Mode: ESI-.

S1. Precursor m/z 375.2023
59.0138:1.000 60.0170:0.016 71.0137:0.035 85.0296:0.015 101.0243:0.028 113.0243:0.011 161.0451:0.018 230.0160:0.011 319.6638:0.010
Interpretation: Ion formula C18H31O8-; adduct and structure open. Collision energy 27.5.
Assigned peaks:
- m/z 59.0138 C2H3O2-

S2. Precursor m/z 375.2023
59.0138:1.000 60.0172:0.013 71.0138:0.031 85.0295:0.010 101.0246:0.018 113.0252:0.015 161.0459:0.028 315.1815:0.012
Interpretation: Ion formula C18H31O8-; adduct and structure open. Collision energy 27.5.
Assigned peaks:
- m/z 59.0138 C2H3O2-

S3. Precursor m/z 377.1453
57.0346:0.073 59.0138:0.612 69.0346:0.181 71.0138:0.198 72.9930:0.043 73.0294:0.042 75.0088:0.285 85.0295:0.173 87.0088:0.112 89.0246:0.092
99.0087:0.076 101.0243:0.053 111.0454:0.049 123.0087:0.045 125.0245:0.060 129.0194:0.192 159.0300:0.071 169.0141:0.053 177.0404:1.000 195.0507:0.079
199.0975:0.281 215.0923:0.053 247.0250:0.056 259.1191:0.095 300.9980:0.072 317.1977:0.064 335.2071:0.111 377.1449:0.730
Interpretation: Ion formula C16H25O10-; adduct and structure open. Collision energy 27.5.
Assigned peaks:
- m/z 57.0346 C3H5O-
- m/z 59.0138 C2H3O2-
- m/z 69.0346 C4H5O-
- m/z 71.0138 C3H3O2-
- m/z 72.9930 C2HO3-
- m/z 73.0294 C3H5O2-
- m/z 75.0088 C2H3O3-
- m/z 85.0295 C4H5O2-
- m/z 87.0088 C3H3O3-
- m/z 89.0246 C3H5O3-
- m/z 99.0087 C4H3O3-
- m/z 101.0243 C4H5O3-
- m/z 111.0454 C6H7O2-
- m/z 125.0245 C6H5O3-
- m/z 129.0194 C5H5O4-
- m/z 159.0300 C6H7O5-
- m/z 169.0141 C7H5O5-
- m/z 177.0404 C6H9O6-
- m/z 195.0507 C6H11O7-
- m/z 199.0975 C10H15O4-
- m/z 215.0923 C10H15O5-
- m/z 259.1191 C12H19O6-
- m/z 377.1449 C16H25O10- precursor

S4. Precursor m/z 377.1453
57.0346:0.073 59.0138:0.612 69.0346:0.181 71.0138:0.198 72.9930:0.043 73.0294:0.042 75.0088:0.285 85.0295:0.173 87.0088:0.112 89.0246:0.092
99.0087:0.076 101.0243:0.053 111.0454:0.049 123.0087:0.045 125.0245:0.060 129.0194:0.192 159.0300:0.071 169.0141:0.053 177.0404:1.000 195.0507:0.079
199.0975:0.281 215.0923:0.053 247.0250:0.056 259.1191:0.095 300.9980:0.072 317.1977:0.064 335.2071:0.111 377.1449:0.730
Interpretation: Ion formula C16H25O10-; adduct and structure open. Collision energy 27.5.
Assigned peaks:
- m/z 57.0346 C3H5O-
- m/z 59.0138 C2H3O2-
- m/z 69.0346 C4H5O-
- m/z 71.0138 C3H3O2-
- m/z 72.9930 C2HO3-
- m/z 73.0294 C3H5O2-
- m/z 75.0088 C2H3O3-
- m/z 85.0295 C4H5O2-
- m/z 87.0088 C3H3O3-
- m/z 89.0246 C3H5O3-
- m/z 99.0087 C4H3O3-
- m/z 101.0243 C4H5O3-
- m/z 111.0454 C6H7O2-
- m/z 125.0245 C6H5O3-
- m/z 129.0194 C5H5O4-
- m/z 159.0300 C6H7O5-
- m/z 169.0141 C7H5O5-
- m/z 177.0404 C6H9O6-
- m/z 195.0507 C6H11O7-
- m/z 199.0975 C10H15O4-
- m/z 215.0923 C10H15O5-
- m/z 259.1191 C12H19O6-
- m/z 377.1449 C16H25O10- precursor

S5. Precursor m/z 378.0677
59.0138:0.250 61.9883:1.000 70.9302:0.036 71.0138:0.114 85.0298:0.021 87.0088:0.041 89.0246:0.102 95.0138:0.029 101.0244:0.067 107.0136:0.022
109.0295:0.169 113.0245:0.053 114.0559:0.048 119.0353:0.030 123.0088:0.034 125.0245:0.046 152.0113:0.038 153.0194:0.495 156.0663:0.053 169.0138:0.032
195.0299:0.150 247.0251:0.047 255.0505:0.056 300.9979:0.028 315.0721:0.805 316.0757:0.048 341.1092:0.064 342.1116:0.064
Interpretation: Precursor ion composition C13H16NO12-; no structure assigned. Collision energy 27.5.
Assigned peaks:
- m/z 59.0138 C2H3O2-
- m/z 71.0138 C3H3O2-
- m/z 87.0088 C3H3O3-
- m/z 89.0246 C3H5O3-
- m/z 101.0244 C4H5O3-
- m/z 109.0295 C6H5O2-
- m/z 113.0245 C5H5O3-
- m/z 114.0559 C5H8NO2-
- m/z 125.0245 C6H5O3-
- m/z 153.0194 C7H5O4-
- m/z 156.0663 C7H10NO3-
- m/z 195.0299 C9H7O5-
- m/z 247.0251 C12H7O6-

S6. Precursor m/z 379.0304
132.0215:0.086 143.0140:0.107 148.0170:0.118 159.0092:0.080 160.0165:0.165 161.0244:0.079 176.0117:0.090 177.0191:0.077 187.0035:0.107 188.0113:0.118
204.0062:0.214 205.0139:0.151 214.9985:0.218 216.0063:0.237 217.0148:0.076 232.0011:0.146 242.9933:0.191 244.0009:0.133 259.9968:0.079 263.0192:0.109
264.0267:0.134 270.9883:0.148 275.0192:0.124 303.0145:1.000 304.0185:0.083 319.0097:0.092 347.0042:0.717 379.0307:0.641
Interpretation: Likely formula C16H12O11 ([M-H]-, ion C16H11O11-). Collision energy 27.5.
Assigned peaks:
- m/z 161.0244 C9H5O3-
- m/z 177.0191 C9H5O4-
- m/z 263.0192 C12H7O7-
- m/z 379.0307 C16H11O11- precursor

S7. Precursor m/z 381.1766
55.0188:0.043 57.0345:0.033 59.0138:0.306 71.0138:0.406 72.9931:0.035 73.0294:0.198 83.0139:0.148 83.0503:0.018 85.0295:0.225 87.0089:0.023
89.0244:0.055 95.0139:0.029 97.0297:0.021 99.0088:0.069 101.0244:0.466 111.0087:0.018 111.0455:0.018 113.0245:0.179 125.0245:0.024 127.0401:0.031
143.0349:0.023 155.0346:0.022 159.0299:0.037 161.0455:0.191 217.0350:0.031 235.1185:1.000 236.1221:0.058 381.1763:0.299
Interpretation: Ion formula C16H29O10-; adduct and structure open. Collision energy 27.5.
Assigned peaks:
- m/z 55.0188 C3H3O-
- m/z 59.0138 C2H3O2-
- m/z 71.0138 C3H3O2-
- m/z 73.0294 C3H5O2-
- m/z 83.0139 C4H3O2-
- m/z 85.0295 C4H5O2-
- m/z 89.0244 C3H5O3-
- m/z 99.0088 C4H3O3-
- m/z 101.0244 C4H5O3-
- m/z 113.0245 C5H5O3-
- m/z 161.0455 C6H9O5-
- m/z 235.1185 C10H19O6-
- m/z 381.1763 C16H29O10- precursor

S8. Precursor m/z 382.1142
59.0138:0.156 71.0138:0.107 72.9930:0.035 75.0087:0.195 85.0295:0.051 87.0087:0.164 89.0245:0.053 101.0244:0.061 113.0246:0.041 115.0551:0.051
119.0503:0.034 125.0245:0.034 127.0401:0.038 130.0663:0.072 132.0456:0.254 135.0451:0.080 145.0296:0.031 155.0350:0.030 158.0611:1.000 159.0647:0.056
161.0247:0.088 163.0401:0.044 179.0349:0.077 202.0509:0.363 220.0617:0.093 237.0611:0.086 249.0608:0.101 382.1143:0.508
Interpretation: Likely formula C17H21NO9 ([M-H]-, ion C17H20NO9-). Collision energy 27.5.
Candidates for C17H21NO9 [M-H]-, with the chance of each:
- 0.09 O=C(O)C(Cc1c[nH]c2ccc(O)cc12)OC1OC(CO)C(O)C(O)C1O (in silico)
- 0.03 O=C(O)C(CC1C(=O)Nc2ccccc21)OC1OC(CO)C(O)C(O)C1O (in silico)
- 0.88 other
Assigned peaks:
- m/z 59.0138 C2H3O2-
- m/z 71.0138 C3H3O2-
- m/z 75.0087 C2H3O3-
- m/z 85.0295 C4H5O2-
- m/z 87.0087 C3H3O3-
- m/z 89.0245 C3H5O3-
- m/z 101.0244 C4H5O3-
- m/z 113.0246 C5H5O3-
- m/z 115.0551 C9H7-
- m/z 130.0663 C9H8N-
- m/z 132.0456 C8H6NO-
- m/z 135.0451 C8H7O2-
- m/z 158.0611 C10H8NO-
- m/z 161.0247 C9H5O3-
- m/z 163.0401 C9H7O3-
- m/z 179.0349 C9H7O4-
- m/z 202.0509 C11H8NO3-
- m/z 220.0617 C11H10NO4-
- m/z 237.0611 C8H13O8-
- m/z 382.1143 C17H20NO9- precursor

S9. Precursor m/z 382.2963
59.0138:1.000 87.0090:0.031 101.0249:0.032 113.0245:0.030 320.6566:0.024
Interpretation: Likely formula C22H41NO4 ([M-H]-, ion C22H40NO4-). Collision energy 27.5.
Assigned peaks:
- m/z 59.0138 C2H3O2-

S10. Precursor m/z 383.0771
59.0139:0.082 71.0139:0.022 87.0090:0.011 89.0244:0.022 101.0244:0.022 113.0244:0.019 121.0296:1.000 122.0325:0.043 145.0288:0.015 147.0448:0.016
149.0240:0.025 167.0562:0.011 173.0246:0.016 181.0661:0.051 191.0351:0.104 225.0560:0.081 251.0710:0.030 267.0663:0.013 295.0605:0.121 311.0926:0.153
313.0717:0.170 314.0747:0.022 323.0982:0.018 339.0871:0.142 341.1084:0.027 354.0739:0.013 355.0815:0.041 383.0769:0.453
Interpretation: Likely formula C20H16O8 ([M-H]-, ion C20H15O8-). Collision energy 27.5.
Candidates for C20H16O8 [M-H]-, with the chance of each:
- 0.34 O=C1OCCOC(=O)c2ccc(cc2)C(=O)OCCOC(=O)c2ccc1cc2
- 0.15 O=C1OCCOC(=O)c2ccccc2C(=O)OCCOC(=O)c2ccccc21
- 0.09 O=C1OCCOC(=O)c2cccc(c2)C(=O)OCCOC(=O)c2cccc1c2
- 0.42 other
Assigned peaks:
- m/z 59.0139 C2H3O2-
- m/z 121.0296 C7H5O2-
- m/z 181.0661 C13H9O-
- m/z 191.0351 C10H7O4-
- m/z 225.0560 C14H9O3-
- m/z 311.0926 C18H15O5-
- m/z 313.0717 C17H13O6-
- m/z 339.0871 C19H15O6-
- m/z 383.0769 C20H15O8- precursor

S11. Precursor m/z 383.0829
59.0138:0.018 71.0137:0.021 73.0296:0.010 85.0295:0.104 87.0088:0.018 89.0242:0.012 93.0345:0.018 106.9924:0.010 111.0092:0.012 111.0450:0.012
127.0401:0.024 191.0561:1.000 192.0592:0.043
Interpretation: Tentative composition C13H19O13-. Collision energy 27.5.
Assigned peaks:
- m/z 85.0295 C4H5O2-
- m/z 191.0561 C7H11O6-

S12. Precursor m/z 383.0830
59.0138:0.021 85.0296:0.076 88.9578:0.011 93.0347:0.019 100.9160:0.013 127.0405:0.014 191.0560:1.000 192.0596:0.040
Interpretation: Tentative composition C13H19O13-. Collision energy 27.5.
Assigned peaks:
- m/z 85.0296 C4H5O2-
- m/z 191.0560 C7H11O6-

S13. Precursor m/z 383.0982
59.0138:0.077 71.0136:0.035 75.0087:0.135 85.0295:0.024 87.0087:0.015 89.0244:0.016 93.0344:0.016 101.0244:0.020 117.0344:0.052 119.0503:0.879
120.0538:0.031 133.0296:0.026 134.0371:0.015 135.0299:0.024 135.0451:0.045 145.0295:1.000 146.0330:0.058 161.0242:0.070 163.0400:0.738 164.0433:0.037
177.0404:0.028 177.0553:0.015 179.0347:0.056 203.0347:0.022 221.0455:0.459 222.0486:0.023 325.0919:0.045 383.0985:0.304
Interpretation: Likely formula C17H20O10 ([M-H]-, ion C17H19O10-). Likely class: Cinnamic acids and derivatives. Collision energy 27.5.
Assigned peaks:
- m/z 59.0138 C2H3O2-
- m/z 75.0087 C2H3O3-
- m/z 117.0344 C8H5O-
- m/z 119.0503 C8H7O-
- m/z 135.0451 C8H7O2-
- m/z 145.0295 C9H5O2-
- m/z 161.0242 C9H5O3-
- m/z 163.0400 C9H7O3-
- m/z 179.0347 C9H7O4-
- m/z 221.0455 C11H9O5-
- m/z 383.0985 C17H19O10- precursor

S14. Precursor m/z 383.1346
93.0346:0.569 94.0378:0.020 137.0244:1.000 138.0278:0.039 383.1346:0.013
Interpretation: Likely formula C18H24O9 ([M-H]-, ion C18H23O9-). Collision energy 27.5.
Candidates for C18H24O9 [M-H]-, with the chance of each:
- 0.09 CC(=CCOC(=O)c1ccccc1O)COC1OC(CO)C(O)C(O)C1O
- 0.06 CC(=CCOC1OC(CO)C(O)C(O)C1O)COC(=O)c1ccc(O)cc1
- 0.85 other
Assigned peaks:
- m/z 93.0346 C6H5O-
- m/z 137.0244 C7H5O3-
- m/z 383.1346 C18H23O9- precursor

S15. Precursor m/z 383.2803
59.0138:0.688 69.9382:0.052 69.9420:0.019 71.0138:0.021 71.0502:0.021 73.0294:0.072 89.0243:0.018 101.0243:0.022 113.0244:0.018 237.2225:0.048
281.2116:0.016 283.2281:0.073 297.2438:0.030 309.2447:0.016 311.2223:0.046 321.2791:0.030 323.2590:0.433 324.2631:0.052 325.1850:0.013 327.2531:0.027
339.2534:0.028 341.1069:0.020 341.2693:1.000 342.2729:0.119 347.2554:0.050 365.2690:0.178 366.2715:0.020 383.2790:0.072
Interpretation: Ion formula C22H39O5-; adduct and structure open. Collision energy 27.5.
Assigned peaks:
- m/z 59.0138 C2H3O2-
- m/z 73.0294 C3H5O2-
- m/z 237.2225 C16H29O-
- m/z 283.2281 C17H31O3-
- m/z 311.2223 C18H31O4-
- m/z 323.2590 C20H35O3-
- m/z 341.2693 C20H37O4-
- m/z 383.2790 C22H39O5- precursor

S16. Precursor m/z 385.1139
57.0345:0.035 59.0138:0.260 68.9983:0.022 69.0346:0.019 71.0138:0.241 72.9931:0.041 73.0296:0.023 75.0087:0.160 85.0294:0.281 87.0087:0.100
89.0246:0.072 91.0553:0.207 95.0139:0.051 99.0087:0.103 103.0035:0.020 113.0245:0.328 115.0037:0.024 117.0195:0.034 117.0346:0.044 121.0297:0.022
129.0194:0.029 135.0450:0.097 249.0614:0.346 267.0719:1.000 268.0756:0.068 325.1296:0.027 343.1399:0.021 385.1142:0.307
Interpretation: Likely formula C17H22O10 ([M-H]-, ion C17H21O10-). Likely class: Organooxygen compounds. Collision energy 27.5.
Candidates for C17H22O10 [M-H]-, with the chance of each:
- 0.12 O=C(Cc1ccccc1)OCC(O)COC1OC(C(=O)O)C(O)C(O)C1O (in silico)
- 0.03 O=C(Cc1ccccc1)OCC(CO)OC1OC(C(=O)O)C(O)C(O)C1O (in silico)
- 0.85 other
Assigned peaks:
- m/z 59.0138 C2H3O2-
- m/z 71.0138 C3H3O2-
- m/z 72.9931 C2HO3-
- m/z 75.0087 C2H3O3-
- m/z 85.0294 C4H5O2-
- m/z 87.0087 C3H3O3-
- m/z 89.0246 C3H5O3-
- m/z 91.0553 C7H7-
- m/z 95.0139 C5H3O2-
- m/z 99.0087 C4H3O3-
- m/z 113.0245 C5H5O3-
- m/z 117.0346 C8H5O-
- m/z 135.0450 C8H7O2-
- m/z 249.0614 C9H13O8-
- m/z 267.0719 C9H15O9-
- m/z 385.1142 C17H21O10- precursor

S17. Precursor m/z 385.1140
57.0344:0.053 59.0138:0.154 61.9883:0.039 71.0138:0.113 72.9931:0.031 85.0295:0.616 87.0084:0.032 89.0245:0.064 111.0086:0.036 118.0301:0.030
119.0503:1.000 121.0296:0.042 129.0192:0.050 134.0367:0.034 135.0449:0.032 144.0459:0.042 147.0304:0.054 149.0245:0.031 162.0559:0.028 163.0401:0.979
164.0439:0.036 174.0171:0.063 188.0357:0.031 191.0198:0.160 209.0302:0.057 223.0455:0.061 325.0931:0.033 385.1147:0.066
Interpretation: Ion formula C17H21O10-; adduct and structure open. Collision energy 27.5.
Candidates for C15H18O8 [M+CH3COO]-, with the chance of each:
- 0.17 O=C(O)C=Cc1ccc(OC2OC(CO)C(O)C(O)C2O)cc1
- 0.10 O=C(O)C=Cc1ccccc1OC1OC(CO)C(O)C(O)C1O
- 0.73 other
Assigned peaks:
- m/z 57.0344 C3H5O-
- m/z 59.0138 C2H3O2-
- m/z 71.0138 C3H3O2-
- m/z 85.0295 C4H5O2-
- m/z 89.0245 C3H5O3-
- m/z 119.0503 C8H7O-
- m/z 121.0296 C7H5O2-
- m/z 129.0192 C5H5O4-
- m/z 147.0304 C5H7O5-
- m/z 163.0401 C9H7O3-
- m/z 191.0198 C6H7O7-
- m/z 209.0302 C6H9O8-
- m/z 223.0455 C7H11O8-
- m/z 385.1147 C17H21O10- precursor

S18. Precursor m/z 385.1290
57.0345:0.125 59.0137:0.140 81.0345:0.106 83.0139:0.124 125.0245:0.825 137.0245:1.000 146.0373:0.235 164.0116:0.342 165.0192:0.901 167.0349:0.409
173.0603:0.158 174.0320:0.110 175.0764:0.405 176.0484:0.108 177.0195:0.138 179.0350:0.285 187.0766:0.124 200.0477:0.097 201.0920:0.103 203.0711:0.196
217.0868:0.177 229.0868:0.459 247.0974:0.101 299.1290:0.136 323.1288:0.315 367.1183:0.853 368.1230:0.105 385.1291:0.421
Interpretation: Likely formula C21H22O7 ([M-H]-, ion C21H21O7-). Collision energy 27.5.
Assigned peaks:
- m/z 57.0345 C3H5O-
- m/z 59.0137 C2H3O2-
- m/z 81.0345 C5H5O-
- m/z 83.0139 C4H3O2-
- m/z 125.0245 C6H5O3-
- m/z 137.0245 C7H5O3-
- m/z 146.0373 C9H6O2-•
- m/z 165.0192 C8H5O4-
- m/z 167.0349 C8H7O4-
- m/z 173.0603 C11H9O2-
- m/z 174.0320 C10H6O3-•
- m/z 175.0764 C11H11O2-
- m/z 176.0484 C10H8O3-•
- m/z 177.0195 C9H5O4-
- m/z 179.0350 C9H7O4-
- m/z 187.0766 C12H11O2-
- m/z 201.0920 C13H13O2-
- m/z 203.0711 C12H11O3-
- m/z 217.0868 C13H13O3-
- m/z 229.0868 C14H13O3-
- m/z 247.0974 C14H15O4-
- m/z 299.1290 C18H19O4-
- m/z 323.1288 C20H19O4-
- m/z 367.1183 C21H19O6-
- m/z 385.1291 C21H21O7- precursor

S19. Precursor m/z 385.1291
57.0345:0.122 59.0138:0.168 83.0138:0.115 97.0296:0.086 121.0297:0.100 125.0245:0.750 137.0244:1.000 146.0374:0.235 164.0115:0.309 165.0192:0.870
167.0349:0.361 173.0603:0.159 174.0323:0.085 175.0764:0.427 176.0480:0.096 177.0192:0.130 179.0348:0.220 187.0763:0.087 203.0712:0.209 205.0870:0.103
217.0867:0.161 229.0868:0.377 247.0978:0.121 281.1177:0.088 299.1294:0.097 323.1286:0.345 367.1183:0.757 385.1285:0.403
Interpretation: Likely formula C21H22O7 ([M-H]-, ion C21H21O7-). Collision energy 27.5.
Assigned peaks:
- m/z 57.0345 C3H5O-
- m/z 59.0138 C2H3O2-
- m/z 83.0138 C4H3O2-
- m/z 97.0296 C5H5O2-
- m/z 121.0297 C7H5O2-
- m/z 125.0245 C6H5O3-
- m/z 137.0244 C7H5O3-
- m/z 146.0374 C9H6O2-•
- m/z 165.0192 C8H5O4-
- m/z 167.0349 C8H7O4-
- m/z 173.0603 C11H9O2-
- m/z 175.0764 C11H11O2-
- m/z 177.0192 C9H5O4-
- m/z 179.0348 C9H7O4-
- m/z 187.0763 C12H11O2-
- m/z 203.0712 C12H11O3-
- m/z 205.0870 C12H13O3-
- m/z 217.0867 C13H13O3-
- m/z 229.0868 C14H13O3-
- m/z 247.0978 C14H15O4-
- m/z 299.1294 C18H19O4-
- m/z 323.1286 C20H19O4-
- m/z 367.1183 C21H19O6-
- m/z 385.1285 C21H21O7- precursor

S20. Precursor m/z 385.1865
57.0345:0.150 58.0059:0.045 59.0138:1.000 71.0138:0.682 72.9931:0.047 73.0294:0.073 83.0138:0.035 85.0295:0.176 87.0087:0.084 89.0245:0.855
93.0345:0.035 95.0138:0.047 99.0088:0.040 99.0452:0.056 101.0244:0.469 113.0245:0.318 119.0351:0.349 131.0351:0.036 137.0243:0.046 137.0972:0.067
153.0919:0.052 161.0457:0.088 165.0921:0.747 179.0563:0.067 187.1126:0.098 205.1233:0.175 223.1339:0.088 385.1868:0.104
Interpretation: Likely formula C19H30O8 ([M-H]-, ion C19H29O8-). Collision energy 27.5.
Assigned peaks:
- m/z 57.0345 C3H5O-
- m/z 59.0138 C2H3O2-
- m/z 71.0138 C3H3O2-
- m/z 72.9931 C2HO3-
- m/z 73.0294 C3H5O2-
- m/z 85.0295 C4H5O2-
- m/z 87.0087 C3H3O3-
- m/z 89.0245 C3H5O3-
- m/z 95.0138 C5H3O2-
- m/z 99.0088 C4H3O3-
- m/z 99.0452 C5H7O2-
- m/z 101.0244 C4H5O3-
- m/z 113.0245 C5H5O3-
- m/z 119.0351 C4H7O4-
- m/z 137.0243 C7H5O3-
- m/z 137.0972 C9H13O-
- m/z 153.0919 C9H13O2-
- m/z 161.0457 C6H9O5-
- m/z 165.0921 C10H13O2-
- m/z 179.0563 C6H11O6-
- m/z 187.1126 C13H15O-
- m/z 205.1233 C13H17O2-
- m/z 223.1339 C13H19O3-
- m/z 385.1868 C19H29O8- precursor

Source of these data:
Study organism: Rosa multiflora
Mass spectrometer: Q Exactive
Study: Reference metabolome of Rosa multiflora, several tissues, redundant spectra removed
